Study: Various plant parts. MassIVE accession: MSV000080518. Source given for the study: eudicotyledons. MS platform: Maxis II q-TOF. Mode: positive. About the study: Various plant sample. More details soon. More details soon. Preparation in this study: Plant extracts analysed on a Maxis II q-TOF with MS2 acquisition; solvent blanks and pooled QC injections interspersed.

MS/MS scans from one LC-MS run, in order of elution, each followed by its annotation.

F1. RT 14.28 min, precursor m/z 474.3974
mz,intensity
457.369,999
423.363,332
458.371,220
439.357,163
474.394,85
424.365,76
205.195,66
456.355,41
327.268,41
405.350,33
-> Composition C30H52NO3+; not identified further.
Peak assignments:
  474.394 C30H52NO3+ (precursor)
  457.369 C30H49O3+ loss of NH3
  439.357 C30H47O2+ loss of H2O + NH3
  327.268 C23H35O+ loss of C7H17NO2
  205.195 C15H25+

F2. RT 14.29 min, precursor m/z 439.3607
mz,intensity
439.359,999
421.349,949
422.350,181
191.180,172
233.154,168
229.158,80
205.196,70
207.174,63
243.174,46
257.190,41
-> Composition C30H47O2+; not identified further.
Peak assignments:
  439.359 C30H47O2+ (precursor)
  421.349 C30H45O+ loss of H2O
  257.190 C18H25O+ loss of C12H22O
  243.174 C17H23O+ loss of C13H24O
  233.154 C15H21O2+
  229.158 C16H21O+
  207.174 C14H23O+
  205.196 C15H25+

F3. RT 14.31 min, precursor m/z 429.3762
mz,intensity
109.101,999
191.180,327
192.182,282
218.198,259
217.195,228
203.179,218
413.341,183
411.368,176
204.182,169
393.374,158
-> Composition C29H49O2+; not identified further.
Peak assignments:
  413.341 C28H45O2+ loss of CH4
  217.195 C16H25+
  109.101 C8H13+

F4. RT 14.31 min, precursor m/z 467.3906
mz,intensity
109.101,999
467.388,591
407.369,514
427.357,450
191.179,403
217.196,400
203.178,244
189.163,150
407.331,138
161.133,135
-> Composition C32H51O2+; not identified further.
Peak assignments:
  467.388 C32H51O2+ (precursor)
  427.357 C29H47O2+ loss of C3H4
  407.369 C30H47+ loss of C2H4O2
  407.331 C29H43O+ loss of C3H8O
  217.196 C16H25+
  109.101 C8H13+

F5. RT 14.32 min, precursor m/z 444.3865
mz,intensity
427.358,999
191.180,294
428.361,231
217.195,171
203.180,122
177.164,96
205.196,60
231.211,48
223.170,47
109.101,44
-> Composition C29H50NO2+; not identified further.
Peak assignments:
  427.358 C29H47O2+ loss of NH3
  231.211 C17H27+
  223.170 C14H23O2+
  217.195 C16H25+
  205.196 C15H25+
  177.164 C13H21+
  109.101 C8H13+

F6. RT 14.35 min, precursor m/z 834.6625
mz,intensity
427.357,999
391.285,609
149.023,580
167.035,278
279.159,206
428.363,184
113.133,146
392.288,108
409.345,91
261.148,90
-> Unassigned.

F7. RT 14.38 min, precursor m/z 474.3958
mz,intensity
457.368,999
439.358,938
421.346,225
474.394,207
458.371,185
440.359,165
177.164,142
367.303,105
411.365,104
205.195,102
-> Composition C30H52NO3+; not identified further.
Peak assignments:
  474.394 C30H52NO3+ (precursor)
  457.368 C30H49O3+ loss of NH3
  439.358 C30H47O2+ loss of H2O + NH3
  421.346 C30H45O+ loss of 2 H2O + NH3
  205.195 C15H25+
  177.164 C13H21+

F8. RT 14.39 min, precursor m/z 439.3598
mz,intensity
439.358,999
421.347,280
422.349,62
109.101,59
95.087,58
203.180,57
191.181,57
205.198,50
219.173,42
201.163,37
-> Composition C30H47O2+; not identified further.
Peak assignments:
  439.358 C30H47O2+ (precursor)
  421.347 C30H45O+ loss of H2O
  219.173 C15H23O+
  201.163 C15H21+
  109.101 C8H13+

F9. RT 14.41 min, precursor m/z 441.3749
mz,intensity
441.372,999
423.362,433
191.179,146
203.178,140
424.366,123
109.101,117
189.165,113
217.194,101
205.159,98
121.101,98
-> Composition C30H49O2+; not identified further.
Peak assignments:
  441.372 C30H49O2+ (precursor)
  423.362 C30H47O+ loss of H2O
  217.194 C16H25+
  205.159 C14H21O+
  109.101 C8H13+

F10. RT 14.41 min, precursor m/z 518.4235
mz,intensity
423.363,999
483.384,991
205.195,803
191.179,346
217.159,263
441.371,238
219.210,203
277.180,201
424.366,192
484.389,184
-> Composition C32H56NO4+; not identified further.
Peak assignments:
  483.384 C32H51O3+ loss of H2O + NH3
  441.371 C30H49O2+ loss of C2H7NO2
  423.363 C30H47O+ loss of C2H9NO3
  277.180 C17H25O3+
  219.210 C16H27+
  217.159 C15H21O+
  205.195 C15H25+

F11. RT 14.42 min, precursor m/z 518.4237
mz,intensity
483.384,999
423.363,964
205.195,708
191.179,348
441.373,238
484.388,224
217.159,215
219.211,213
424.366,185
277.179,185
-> Composition C32H56NO4+; not identified further.
Peak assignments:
  483.384 C32H51O3+ loss of H2O + NH3
  441.373 C30H49O2+ loss of C2H7NO2
  423.363 C30H47O+ loss of C2H9NO3
  277.179 C17H25O3+
  219.211 C16H27+
  217.159 C15H21O+
  205.195 C15H25+

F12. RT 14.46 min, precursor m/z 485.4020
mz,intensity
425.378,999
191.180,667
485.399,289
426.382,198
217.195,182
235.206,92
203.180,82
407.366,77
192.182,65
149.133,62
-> Ion C32H53O3+, likely [M+H]+ of C32H52O3; structure open.
Peak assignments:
  485.399 C32H53O3+ (precursor)
  425.378 C30H49O+ loss of C2H4O2
  407.366 C30H47+ loss of C2H6O3
  235.206 C16H27O+
  217.195 C16H25+

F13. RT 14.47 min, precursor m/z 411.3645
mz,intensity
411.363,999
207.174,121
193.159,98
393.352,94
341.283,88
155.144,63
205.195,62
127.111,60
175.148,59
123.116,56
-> Composition C29H47O+; not identified further.
Peak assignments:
  411.363 C29H47O+ (precursor)
  393.352 C29H45+ loss of H2O
  341.283 C24H37O+ loss of C5H10
  207.174 C14H23O+
  205.195 C15H25+
  193.159 C13H21O+
  155.144 C10H19O+
  127.111 C8H15O+

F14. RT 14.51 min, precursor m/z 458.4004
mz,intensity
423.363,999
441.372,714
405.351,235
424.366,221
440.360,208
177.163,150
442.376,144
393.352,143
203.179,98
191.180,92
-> Ion C30H52NO2+, likely [M+NH4]+ of C30H48O2; structure open.
Peak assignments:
  441.372 C30H49O2+ loss of NH3
  423.363 C30H47O+ loss of H2O + NH3
  405.351 C30H45+ loss of 2 H2O + NH3
  393.352 C29H45+ loss of CH7NO2
  177.163 C13H21+

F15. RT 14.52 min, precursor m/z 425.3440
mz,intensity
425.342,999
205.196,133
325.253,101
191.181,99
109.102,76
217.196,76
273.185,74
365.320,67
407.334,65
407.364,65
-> Composition C29H45O2+; not identified further.
Peak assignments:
  425.342 C29H45O2+ (precursor)
  365.320 C27H41+ loss of C2H4O2
  325.253 C23H33O+ loss of C6H12O
  273.185 C18H25O2+ loss of C11H20
  217.196 C16H25+
  205.196 C15H25+
  109.102 C8H13+

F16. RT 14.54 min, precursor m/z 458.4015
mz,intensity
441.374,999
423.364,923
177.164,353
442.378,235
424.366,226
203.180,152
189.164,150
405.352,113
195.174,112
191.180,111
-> Composition C30H52NO2+; not identified further.
Peak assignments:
  441.374 C30H49O2+ loss of NH3
  423.364 C30H47O+ loss of H2O + NH3
  405.352 C30H45+ loss of 2 H2O + NH3
  195.174 C13H23O+
  177.164 C13H21+

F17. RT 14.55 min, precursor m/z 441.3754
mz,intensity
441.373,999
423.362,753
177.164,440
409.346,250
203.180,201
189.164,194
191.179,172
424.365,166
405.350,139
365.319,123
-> Composition C30H49O2+; not identified further.
Peak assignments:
  441.373 C30H49O2+ (precursor)
  423.362 C30H47O+ loss of H2O
  409.346 C29H45O+ loss of CH4O
  405.350 C30H45+ loss of 2 H2O
  365.319 C27H41+ loss of C3H8O2
  177.164 C13H21+

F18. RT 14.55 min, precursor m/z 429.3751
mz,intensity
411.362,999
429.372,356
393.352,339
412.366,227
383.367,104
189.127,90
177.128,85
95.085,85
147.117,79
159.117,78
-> Ion C29H49O2+, likely [M+H]+ of C29H48O2; structure open.
Peak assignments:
  429.372 C29H49O2+ (precursor)
  411.362 C29H47O+ loss of H2O
  393.352 C29H45+ loss of 2 H2O
  383.367 C28H47+ loss of CH2O2
  189.127 C13H17O+
  177.128 C12H17O+
  159.117 C12H15+
  147.117 C11H15+
  95.085 C7H11+
Chance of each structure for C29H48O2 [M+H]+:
  CCC(CCC(C)C1CCC2C3C(=O)C=C4CC(O)CCC4(C)C3CCC12C)C(C)C: 0.10
  CCC(CCC(C)C1CCC2C3C(C=O)=C4CC(O)CCC4(C)C3CCC12C)C(C)C: 0.08
  Stigmastane-3,6-dione, CCC(CCC(C)C1CCC2C3CC(=O)C4CC(=O)CCC4(C)C3CCC12C)C(C)C: 0.04
  not listed: 0.78

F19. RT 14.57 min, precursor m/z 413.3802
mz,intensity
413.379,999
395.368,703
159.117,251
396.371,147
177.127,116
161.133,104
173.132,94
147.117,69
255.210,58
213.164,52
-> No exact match. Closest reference: 7alpha-Hydroxycholesterol, CC(C)CCCC(C)C1CCC2C3C(O)C=C4CC(O)CCC4(C)C3CCC12C ([M+H-H2O]+ 385.3465), shifted by +28.0313 (+C2H4). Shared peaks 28, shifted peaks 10. That gives C29H49O+.
Peak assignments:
  413.379 C29H49O+ (precursor)
  395.368 C29H47+ loss of H2O
  255.210 C19H27+ loss of C10H22O
  213.164 C16H21+
  177.127 C12H17O+
  173.132 C13H17+
  159.117 C12H15+
  147.117 C11H15+

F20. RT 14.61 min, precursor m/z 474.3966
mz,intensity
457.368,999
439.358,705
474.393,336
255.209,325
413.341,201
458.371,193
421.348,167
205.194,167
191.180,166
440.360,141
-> Ion C30H52NO3+, likely [M+NH4]+ of C30H48O3; structure open.
Peak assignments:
  474.393 C30H52NO3+ (precursor)
  457.368 C30H49O3+ loss of NH3
  439.358 C30H47O2+ loss of H2O + NH3
  421.348 C30H45O+ loss of 2 H2O + NH3
  413.341 C28H45O2+ loss of C2H7NO
  205.194 C15H25+
